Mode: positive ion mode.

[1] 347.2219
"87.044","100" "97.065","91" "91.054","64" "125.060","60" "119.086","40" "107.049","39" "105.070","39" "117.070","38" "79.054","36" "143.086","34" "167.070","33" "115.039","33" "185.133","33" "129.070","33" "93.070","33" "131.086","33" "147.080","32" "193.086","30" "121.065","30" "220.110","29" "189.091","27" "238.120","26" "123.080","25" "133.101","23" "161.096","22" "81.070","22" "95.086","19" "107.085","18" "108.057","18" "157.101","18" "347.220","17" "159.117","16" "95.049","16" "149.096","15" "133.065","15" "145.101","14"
Ion C21H31O4+, likely [M+H]+ of C21H30O4; structure open. RT 611 s.
Fragment ions: 79.054: C6H7+; 81.070: C6H9+; 87.044: C4H7O2+; 91.054: C7H7+; 93.070: C7H9+; 95.049: C6H7O+; 95.086: C7H11+; 97.065: C6H9O+; 105.070: C8H9+; 107.049: C7H7O+; 107.085: C8H11+; 108.057: C7H8O+•; 115.039: C5H7O3+; 117.070: C9H9+; 119.086: C9H11+; 121.065: C8H9O+; 123.080: C8H11O+; 125.060: C7H9O2+; 129.070: C10H9+; 131.086: C10H11+; 133.065: C9H9O+; 133.101: C10H13+; 143.086: C11H11+; 145.101: C11H13+; 147.080: C10H11O+; 149.096: C10H13O+; 157.101: C12H13+; 159.117: C12H15+; 161.096: C11H13O+; 167.070: C9H11O3+; 185.133: C14H17+; 189.091: C12H13O2+; 193.086: C11H13O3+; 220.110: C13H16O3+•; 238.120: C13H18O4+•; 347.220: C21H31O4+ precursor

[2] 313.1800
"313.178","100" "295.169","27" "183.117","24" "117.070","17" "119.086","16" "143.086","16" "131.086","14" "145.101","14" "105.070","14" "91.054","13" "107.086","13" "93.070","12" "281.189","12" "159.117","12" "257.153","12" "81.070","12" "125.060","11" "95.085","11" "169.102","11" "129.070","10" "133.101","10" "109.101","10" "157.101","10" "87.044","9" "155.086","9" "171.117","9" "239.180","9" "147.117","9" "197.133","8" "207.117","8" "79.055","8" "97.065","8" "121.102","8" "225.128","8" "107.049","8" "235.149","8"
Ion formula C20H25O3+; adduct and structure open. RT 609 s.
Fragment ions: 79.055: C6H7+; 81.070: C6H9+; 87.044: C4H7O2+; 91.054: C7H7+; 93.070: C7H9+; 95.085: C7H11+; 97.065: C6H9O+; 105.070: C8H9+; 107.049: C7H7O+; 107.086: C8H11+; 109.101: C8H13+; 117.070: C9H9+; 119.086: C9H11+; 121.102: C9H13+; 125.060: C7H9O2+; 129.070: C10H9+; 131.086: C10H11+; 133.101: C10H13+; 143.086: C11H11+; 145.101: C11H13+; 147.117: C11H15+; 155.086: C12H11+; 157.101: C12H13+; 159.117: C12H15+; 169.102: C13H13+; 171.117: C13H15+; 183.117: C14H15+; 197.133: C15H17+; 207.117: C16H15+; 225.128: C16H17O+ loss of C4H8O2; 235.149: C18H19+ loss of C2H6O3; 239.180: C18H23+ loss of C2H2O3; 257.153: C17H21O2+ loss of C3H4O; 295.169: C20H23O2+ loss of H2O; 313.178: C20H25O3+ precursor

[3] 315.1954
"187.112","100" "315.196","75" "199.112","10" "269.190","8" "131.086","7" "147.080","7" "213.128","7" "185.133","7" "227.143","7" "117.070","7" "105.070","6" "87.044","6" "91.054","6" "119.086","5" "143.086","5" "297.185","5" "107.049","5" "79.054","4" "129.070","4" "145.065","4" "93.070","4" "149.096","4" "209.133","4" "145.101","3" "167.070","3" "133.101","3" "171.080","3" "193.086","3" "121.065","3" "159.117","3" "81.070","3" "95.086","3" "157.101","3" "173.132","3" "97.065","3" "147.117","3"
[M+H]+ of C20H26O3. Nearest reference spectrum 1,4a-dimethyl-9-oxo-7-propan-2-yl-3,4,10,10a-tetrahydro-2H-phenanthrene-1-carboxylic acid, CC(C)c1ccc2c(c1)C(=O)CC1C(C)(C(=O)O)CCCC21C; the fit is partial, so an isomer is as likely. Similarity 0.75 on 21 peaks. RT 610 s.
Fragment ions: 81.070: C6H9+; 117.070: C9H9+; 129.070: C10H9+; 131.086: C10H11+; 133.101: C10H13+; 143.086: C11H11+; 145.065: C10H9O+; 147.080: C10H11O+; 147.117: C11H15+; 149.096: C10H13O+; 159.117: C12H15+; 171.080: C12H11O+; 173.132: C13H17+; 185.133: C14H17+; 187.112: C13H15O+; 199.112: C14H15O+; 209.133: C16H17+; 213.128: C15H17O+; 227.143: C16H19O+ loss of C4H8O2; 269.190: C19H25O+ loss of CH2O2; 315.196: C20H27O3+ precursor

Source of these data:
Sample origin: Pseudo-nitzschia hasleana
Acquired on: Q-Exactive
Study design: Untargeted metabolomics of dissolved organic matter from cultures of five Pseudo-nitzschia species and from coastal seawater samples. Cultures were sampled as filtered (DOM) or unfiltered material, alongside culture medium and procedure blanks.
Material: culture dissolved organic matter
Extract: filtered (DOM)
Dataset: Pseudonitzschia Metabolomes
Keywords: Pseudonitzschia, DOM, Non-targted metabolomics
